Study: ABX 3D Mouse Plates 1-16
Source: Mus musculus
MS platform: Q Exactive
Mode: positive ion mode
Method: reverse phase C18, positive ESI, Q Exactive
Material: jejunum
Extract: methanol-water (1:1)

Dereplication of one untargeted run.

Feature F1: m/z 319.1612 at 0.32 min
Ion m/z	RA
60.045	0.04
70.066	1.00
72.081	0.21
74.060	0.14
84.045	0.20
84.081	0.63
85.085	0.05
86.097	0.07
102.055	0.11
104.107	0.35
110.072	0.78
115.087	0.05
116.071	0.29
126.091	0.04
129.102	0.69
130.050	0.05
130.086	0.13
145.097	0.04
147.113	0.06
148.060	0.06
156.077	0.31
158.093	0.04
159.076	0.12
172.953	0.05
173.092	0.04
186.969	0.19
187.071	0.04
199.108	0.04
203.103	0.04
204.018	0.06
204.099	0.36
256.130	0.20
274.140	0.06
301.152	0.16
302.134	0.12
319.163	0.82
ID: Ion C12H23N4O6+, likely [M+H]+ of C12H22N4O6; structure open.
Peaks:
  m/z 60.045 C2H6NO+
  m/z 70.066 C4H8N+
  m/z 72.081 C4H10N+
  m/z 74.060 C3H8NO+
  m/z 84.045 C4H6NO+
  m/z 84.081 C5H10N+
  m/z 86.097 C5H12N+
  m/z 102.055 C4H8NO2+
  m/z 104.107 C5H14NO+
  m/z 110.072 C5H8N3+
  m/z 115.087 C5H11N2O+
  m/z 116.071 C5H10NO2+
  m/z 126.091 C7H12NO+
  m/z 129.102 C6H13N2O+
  m/z 130.050 C5H8NO3+
  m/z 130.086 C6H12NO2+
  m/z 145.097 C6H13N2O2+
  m/z 147.113 C6H15N2O2+
  m/z 148.060 C5H10NO4+
  m/z 156.077 C6H10N3O2+
  m/z 158.093 C6H12N3O2+
  m/z 159.076 C6H11N2O3+
  m/z 173.092 C7H13N2O3+
  m/z 199.108 C9H15N2O3+
  m/z 203.103 C8H15N2O4+
  m/z 204.099 C7H14N3O4+
  m/z 256.130 C11H18N3O4+
  m/z 274.140 C11H20N3O5+
  m/z 301.152 C12H21N4O5+
  m/z 302.134 C12H20N3O6+
  m/z 319.163 C12H23N4O6+ precursor
Candidates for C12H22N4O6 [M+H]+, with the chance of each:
  N=C(NCCCC(N)C(=O)O)NC(CCCC(=O)O)C(=O)O: 7%
  Imidazolone A, NC(CCCN=C1NC(=O)C(CC(O)C(O)CO)N1)C(=O)O: 4%
  not listed: 89%

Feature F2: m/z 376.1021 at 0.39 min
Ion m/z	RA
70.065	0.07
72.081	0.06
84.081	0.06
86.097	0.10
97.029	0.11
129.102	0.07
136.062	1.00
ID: Ion C12H19N5O7P+, likely [M+H]+ of C12H18N5O7P; structure open. Class: Purine nucleotides.
Peaks:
  m/z 70.065 C4H8N+
  m/z 72.081 C4H10N+
  m/z 84.081 C5H10N+
  m/z 86.097 C5H12N+
  m/z 97.029 C5H5O2+
  m/z 129.102 C6H13N2O+
  m/z 136.062 C5H6N5+
Candidates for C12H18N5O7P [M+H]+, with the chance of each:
  CCOP(=O)(O)OC1C(O)C(CO)OC1n1cnc2c(N)ncnc21 (in silico): 14%
  CCOP(=O)(O)OC1C(CO)OC(n2cnc3c(N)ncnc32)C1O (in silico): 7%
  not listed: 79%

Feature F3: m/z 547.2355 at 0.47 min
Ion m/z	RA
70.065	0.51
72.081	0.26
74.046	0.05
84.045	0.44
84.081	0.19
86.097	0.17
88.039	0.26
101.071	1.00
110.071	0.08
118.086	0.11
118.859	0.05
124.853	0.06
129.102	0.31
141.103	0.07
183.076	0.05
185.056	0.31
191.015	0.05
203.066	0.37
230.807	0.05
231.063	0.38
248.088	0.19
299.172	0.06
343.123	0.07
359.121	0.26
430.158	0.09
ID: Ion C21H35N6O11+, likely [M+H]+ of C21H34N6O11; structure open.
Peaks:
  m/z 70.065 C4H8N+
  m/z 72.081 C4H10N+
  m/z 84.045 C4H6NO+
  m/z 84.081 C5H10N+
  m/z 86.097 C5H12N+
  m/z 88.039 C3H6NO2+
  m/z 101.071 C4H9N2O+
  m/z 110.071 C5H8N3+
  m/z 118.086 C5H12NO2+
  m/z 129.102 C6H13N2O+
  m/z 141.103 C7H13N2O+
  m/z 183.076 C8H11N2O3+
  m/z 185.056 C7H9N2O4+
  m/z 203.066 C7H11N2O5+
  m/z 231.063 C9H7N6O2+
  m/z 248.088 C8H14N3O6+
  m/z 299.172 C13H23N4O4+
  m/z 343.123 C12H23O11+
  m/z 359.121 C13H19N4O8+
  m/z 430.158 C16H24N5O9+
Candidates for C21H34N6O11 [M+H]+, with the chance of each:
  CC(NC(=O)C(CCC(N)=O)NC(=O)C(CC(=O)O)NC(=O)C(N)CC(=O)O)C(=O)NC(C(=O)O)C(C)C (in silico): 17%
  not listed: 83%

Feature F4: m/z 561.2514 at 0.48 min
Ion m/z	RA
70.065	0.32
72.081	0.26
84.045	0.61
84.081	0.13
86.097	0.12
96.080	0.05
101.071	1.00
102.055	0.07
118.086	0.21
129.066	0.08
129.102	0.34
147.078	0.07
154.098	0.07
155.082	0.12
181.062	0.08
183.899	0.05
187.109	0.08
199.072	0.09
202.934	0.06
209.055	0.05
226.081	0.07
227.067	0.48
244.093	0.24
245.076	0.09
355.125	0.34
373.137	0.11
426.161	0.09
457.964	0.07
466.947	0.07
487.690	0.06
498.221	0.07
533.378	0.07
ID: Ion C22H37N6O11+, likely [M+H]+ of C22H36N6O11; structure open.
Peaks:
  m/z 70.065 C4H8N+
  m/z 72.081 C4H10N+
  m/z 84.045 C4H6NO+
  m/z 84.081 C5H10N+
  m/z 86.097 C5H12N+
  m/z 96.080 C6H10N+
  m/z 101.071 C4H9N2O+
  m/z 102.055 C4H8NO2+
  m/z 118.086 C5H12NO2+
  m/z 129.066 C5H9N2O2+
  m/z 129.102 C6H13N2O+
  m/z 154.098 C7H12N3O+
  m/z 155.082 C7H11N2O2+
  m/z 181.062 C8H9N2O3+
  m/z 187.109 C8H15N2O3+
  m/z 199.072 C8H11N2O4+
  m/z 209.055 C9H9N2O4+
  m/z 227.067 C9H11N2O5+
  m/z 244.093 C9H14N3O5+
  m/z 426.161 C17H24N5O8+
  m/z 498.221 C21H32N5O9+
Candidates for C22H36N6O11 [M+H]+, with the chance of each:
  CC(NC(=O)C(CCC(N)=O)NC(=O)C(CC(=O)O)NC(=O)C(N)CCC(=O)O)C(=O)NC(C(=O)O)C(C)C (in silico): 19%
  not listed: 81%

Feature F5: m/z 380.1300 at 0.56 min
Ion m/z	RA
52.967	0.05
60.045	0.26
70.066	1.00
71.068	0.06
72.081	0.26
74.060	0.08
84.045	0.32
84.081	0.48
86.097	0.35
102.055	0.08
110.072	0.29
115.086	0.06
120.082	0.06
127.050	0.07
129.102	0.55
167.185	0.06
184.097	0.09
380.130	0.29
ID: The ion is best explained as C13H22N3O10+.
Peaks:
  m/z 60.045 C2H6NO+
  m/z 70.066 C4H8N+
  m/z 72.081 C4H10N+
  m/z 74.060 C3H8NO+
  m/z 84.045 C4H6NO+
  m/z 84.081 C5H10N+
  m/z 86.097 C5H12N+
  m/z 102.055 C4H8NO2+
  m/z 110.072 C5H8N3+
  m/z 115.086 C5H11N2O+
  m/z 120.082 C8H10N+
  m/z 127.050 C5H7N2O2+
  m/z 129.102 C6H13N2O+
  m/z 184.097 C9H14NO3+
  m/z 380.130 C13H22N3O10+ precursor

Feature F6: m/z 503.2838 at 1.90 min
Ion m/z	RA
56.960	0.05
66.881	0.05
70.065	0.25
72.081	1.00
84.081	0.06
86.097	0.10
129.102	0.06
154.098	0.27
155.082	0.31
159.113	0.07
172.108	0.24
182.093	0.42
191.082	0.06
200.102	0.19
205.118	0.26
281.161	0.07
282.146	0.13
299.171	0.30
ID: Ion C21H39N6O8+, likely [M+H]+ of C21H38N6O8; structure open.
Peaks:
  m/z 70.065 C4H8N+
  m/z 72.081 C4H10N+
  m/z 84.081 C5H10N+
  m/z 86.097 C5H12N+
  m/z 129.102 C6H13N2O+
  m/z 154.098 C7H12N3O+
  m/z 155.082 C7H11N2O2+
  m/z 159.113 C7H15N2O2+
  m/z 172.108 C7H14N3O2+
  m/z 182.093 C8H12N3O2+
  m/z 191.082 C10H11N2O2+
  m/z 200.102 C6H12N6O2+•
  m/z 205.118 C8H17N2O4+
  m/z 281.161 C13H21N4O3+
  m/z 282.146 C13H20N3O4+
Candidates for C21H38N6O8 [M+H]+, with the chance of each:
  CC(NC(=O)C(N)CCC(N)=O)C(=O)NC(C(=O)NC(CO)C(=O)NC(C(=O)O)C(C)C)C(C)C (in silico): 22%
  not listed: 78%

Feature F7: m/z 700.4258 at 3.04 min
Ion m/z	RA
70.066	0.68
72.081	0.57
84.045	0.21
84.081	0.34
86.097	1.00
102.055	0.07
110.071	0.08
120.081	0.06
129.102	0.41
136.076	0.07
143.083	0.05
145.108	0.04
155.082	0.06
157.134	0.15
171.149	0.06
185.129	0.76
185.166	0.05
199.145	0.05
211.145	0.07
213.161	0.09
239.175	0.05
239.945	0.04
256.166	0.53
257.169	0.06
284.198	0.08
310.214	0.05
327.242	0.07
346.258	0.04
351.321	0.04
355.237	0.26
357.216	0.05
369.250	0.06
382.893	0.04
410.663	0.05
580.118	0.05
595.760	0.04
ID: Ion C32H58N7O10+, likely [M+H]+ of C32H57N7O10; structure open.
Peaks:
  m/z 70.066 C4H8N+
  m/z 72.081 C4H10N+
  m/z 84.045 C4H6NO+
  m/z 84.081 C5H10N+
  m/z 86.097 C5H12N+
  m/z 102.055 C4H8NO2+
  m/z 110.071 C5H8N3+
  m/z 120.081 C8H10N+
  m/z 129.102 C6H13N2O+
  m/z 136.076 C8H10NO+
  m/z 143.083 C6H11N2O2+
  m/z 155.082 C7H11N2O2+
  m/z 157.134 C8H17N2O+
  m/z 171.149 C9H19N2O+
  m/z 185.129 C9H17N2O2+
  m/z 199.145 C10H19N2O2+
  m/z 211.145 C11H19N2O2+
  m/z 213.161 C11H21N2O2+
  m/z 239.175 C13H23N2O2+
  m/z 256.166 C12H22N3O3+
  m/z 284.198 C14H26N3O3+
  m/z 310.214 C16H28N3O3+
  m/z 369.250 C18H33N4O4+

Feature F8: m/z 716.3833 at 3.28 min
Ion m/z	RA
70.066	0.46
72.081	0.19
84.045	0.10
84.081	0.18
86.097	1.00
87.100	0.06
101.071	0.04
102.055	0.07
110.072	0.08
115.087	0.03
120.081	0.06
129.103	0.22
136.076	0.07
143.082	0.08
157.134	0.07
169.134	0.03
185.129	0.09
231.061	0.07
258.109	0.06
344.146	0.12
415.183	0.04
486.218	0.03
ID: Ion C31H54N7O12+, likely [M+H]+ of C31H53N7O12; structure open.
Peaks:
  m/z 70.066 C4H8N+
  m/z 72.081 C4H10N+
  m/z 84.045 C4H6NO+
  m/z 84.081 C5H10N+
  m/z 86.097 C5H12N+
  m/z 102.055 C4H8NO2+
  m/z 110.072 C5H8N3+
  m/z 120.081 C8H10N+
  m/z 129.103 C6H13N2O+
  m/z 136.076 C8H10NO+
  m/z 143.082 C6H11N2O2+
  m/z 157.134 C8H17N2O+
  m/z 185.129 C9H17N2O2+
  m/z 231.061 C8H11N2O6+
  m/z 258.109 C10H16N3O5+

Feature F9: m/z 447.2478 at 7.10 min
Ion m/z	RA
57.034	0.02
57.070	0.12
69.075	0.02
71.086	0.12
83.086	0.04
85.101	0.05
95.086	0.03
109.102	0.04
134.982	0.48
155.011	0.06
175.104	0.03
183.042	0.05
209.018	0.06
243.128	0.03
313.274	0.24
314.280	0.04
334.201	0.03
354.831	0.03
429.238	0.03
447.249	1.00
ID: Ion C20H41NaO7P+, likely [M+Na]+ of C20H41O7P; structure open.
Peaks:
  m/z 57.034 C3H5O+
  m/z 57.070 C4H9+
  m/z 71.086 C5H11+
  m/z 83.086 C6H11+
  m/z 85.101 C6H13+
  m/z 95.086 C7H11+
  m/z 109.102 C8H13+
  m/z 134.982 CH5NaO4P+
  m/z 209.018 C4H11NaO6P+
  m/z 313.274 C19H37O3+
  m/z 429.238 C20H39NaO6P+
  m/z 447.249 C20H41NaO7P+ precursor
Candidates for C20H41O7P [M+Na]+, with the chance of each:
  CCCCCCCCCCCCCCCC(=O)OCC(O)COP(=O)(O)OC: 51%
  CCCCCCCCCCCCCCCC(=O)OC(CO)COP(=O)(O)OC (in silico): 5%
  not listed: 44%

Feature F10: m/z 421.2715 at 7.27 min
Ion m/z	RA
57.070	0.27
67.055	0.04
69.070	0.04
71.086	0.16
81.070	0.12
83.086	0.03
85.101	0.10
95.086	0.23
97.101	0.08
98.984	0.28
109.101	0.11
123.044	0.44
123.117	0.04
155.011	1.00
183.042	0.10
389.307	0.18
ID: Composition C21H42O6P+; not identified further. May be an in-source fragment.
Peaks:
  m/z 57.070 C4H9+
  m/z 69.070 C5H9+
  m/z 71.086 C5H11+
  m/z 81.070 C6H9+
  m/z 85.101 C6H13+
  m/z 95.086 C7H11+
  m/z 97.101 C7H13+
  m/z 98.984 H4O4P+
  m/z 109.101 C8H13+
  m/z 123.044 C7H7O2+
  m/z 123.117 C9H15+
  m/z 155.011 C3H8O5P+
  m/z 183.042 C5H12O5P+

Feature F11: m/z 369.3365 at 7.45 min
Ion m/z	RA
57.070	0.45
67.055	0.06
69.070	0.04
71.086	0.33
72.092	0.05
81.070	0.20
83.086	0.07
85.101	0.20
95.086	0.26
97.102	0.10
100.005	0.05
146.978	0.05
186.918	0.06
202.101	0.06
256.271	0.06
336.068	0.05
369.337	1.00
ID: Composition C23H45O3+; not identified further.
Peaks:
  m/z 57.070 C4H9+
  m/z 67.055 C5H7+
  m/z 69.070 C5H9+
  m/z 71.086 C5H11+
  m/z 81.070 C6H9+
  m/z 83.086 C6H11+
  m/z 85.101 C6H13+
  m/z 95.086 C7H11+
  m/z 97.102 C7H13+
  m/z 369.337 C23H45O3+ precursor

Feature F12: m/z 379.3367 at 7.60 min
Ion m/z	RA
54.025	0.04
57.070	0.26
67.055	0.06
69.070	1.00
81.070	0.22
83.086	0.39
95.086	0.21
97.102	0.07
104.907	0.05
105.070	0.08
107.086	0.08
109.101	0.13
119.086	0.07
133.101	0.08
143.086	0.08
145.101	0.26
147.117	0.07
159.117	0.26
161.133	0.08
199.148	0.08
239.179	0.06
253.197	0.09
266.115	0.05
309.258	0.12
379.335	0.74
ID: Composition C28H43+; not identified further.
Peaks:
  m/z 57.070 C4H9+
  m/z 67.055 C5H7+
  m/z 69.070 C5H9+
  m/z 81.070 C6H9+
  m/z 83.086 C6H11+
  m/z 95.086 C7H11+
  m/z 97.102 C7H13+
  m/z 105.070 C8H9+
  m/z 107.086 C8H11+
  m/z 109.101 C8H13+
  m/z 119.086 C9H11+
  m/z 133.101 C10H13+
  m/z 143.086 C11H11+
  m/z 145.101 C11H13+
  m/z 147.117 C11H15+
  m/z 159.117 C12H15+
  m/z 161.133 C12H17+
  m/z 199.148 C15H19+
  m/z 239.179 C18H23+
  m/z 309.258 C23H33+
  m/z 379.335 C28H43+ precursor
Candidates, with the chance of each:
  Ergosterol, CC(C)C(C)C=CC(C)C1CCC2C3=CC=C4CC(O)CCC4(C)C3CCC21C as [M+H-H2O]+: 26%
  CC(C)C(C)C=CC(C)C1CCC2C3C(O)C=C4CC(O)CCC4(C)C3CCC12C as [M+H-2H2O]+: 8%
  CC1=C(C=CC2=CCCC3(C)C2CCC3C(C)C=CC(C)C(C)C)CC(O)CC1 as [M+H-H2O]+: 4%
  ergosta-7,22-diene-3beta,6beta-diol, CC(C)C(C)C=CC(C)C1CCC2C3=CC(O)C4CC(O)CCC4(C)C3CCC21C as [M+H-2H2O]+: 3%
  not listed: 59%

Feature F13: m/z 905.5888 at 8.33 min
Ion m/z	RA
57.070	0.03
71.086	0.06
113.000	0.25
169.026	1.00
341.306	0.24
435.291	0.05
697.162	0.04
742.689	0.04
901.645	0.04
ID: Composition C44H91O14P2+; not identified further.
Peaks:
  m/z 71.086 C5H11+
  m/z 113.000 CH6O4P+
  m/z 169.026 C4H10O5P+
  m/z 341.306 C21H41O3+
  m/z 435.291 C29H39O3+
Candidates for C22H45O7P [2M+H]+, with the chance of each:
  CCCCCCCCCCCCCCCCCC(=O)OCC(O)COP(=O)(O)OC: 30%
  CCCCCCCCCCCCCCCCCC(=O)OC(CO)COP(=O)(O)OC (in silico): 3%
  not listed: 67%

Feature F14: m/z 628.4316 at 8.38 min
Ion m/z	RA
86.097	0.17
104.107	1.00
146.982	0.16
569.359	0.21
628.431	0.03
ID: [M+Na]+ of LPC 24:1, C32H64NO7P.
Peaks:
  m/z 86.097 C5H12N+
  m/z 104.107 C5H14NO+
  m/z 146.982 C2H5NaO4P+
  m/z 569.359 C29H55NaO7P+
  m/z 628.431 C32H64NNaO7P+ precursor

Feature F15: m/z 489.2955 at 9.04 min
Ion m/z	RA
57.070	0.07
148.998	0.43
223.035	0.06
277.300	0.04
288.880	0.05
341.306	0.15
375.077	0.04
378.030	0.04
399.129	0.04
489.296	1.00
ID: Ion C23H47NaO7P+, likely [M+Na]+ of C23H47O7P; structure open.
Peaks:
  m/z 57.070 C4H9+
  m/z 148.998 C2H7NaO4P+
  m/z 223.035 C5H13NaO6P+
  m/z 341.306 C21H41O3+
  m/z 489.296 C23H47NaO7P+ precursor
Candidates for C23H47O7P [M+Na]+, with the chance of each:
  CCCCCCCCCCCCCCCCCC(=O)OCC(O)COP(=O)(OC)OC (in silico): 17%
  CCCCCCCCCCCCCCCCCC(=O)OCC(O)COP(=O)(O)OCC (in silico): 6%
  not listed: 77%

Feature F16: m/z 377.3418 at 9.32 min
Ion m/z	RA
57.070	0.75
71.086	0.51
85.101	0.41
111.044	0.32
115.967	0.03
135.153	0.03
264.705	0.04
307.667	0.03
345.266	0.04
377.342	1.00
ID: Composition C25H45O2+; not identified further.
Peaks:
  m/z 57.070 C4H9+
  m/z 71.086 C5H11+
  m/z 85.101 C6H13+
  m/z 111.044 C6H7O2+
  m/z 377.342 C25H45O2+ precursor

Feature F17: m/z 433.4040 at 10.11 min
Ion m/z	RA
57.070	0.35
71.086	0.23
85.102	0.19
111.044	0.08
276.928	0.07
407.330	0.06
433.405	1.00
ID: Composition C29H53O2+; not identified further.
Peaks:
  m/z 57.070 C4H9+
  m/z 71.086 C5H11+
  m/z 85.102 C6H13+
  m/z 111.044 C6H7O2+
  m/z 433.405 C29H53O2+ precursor
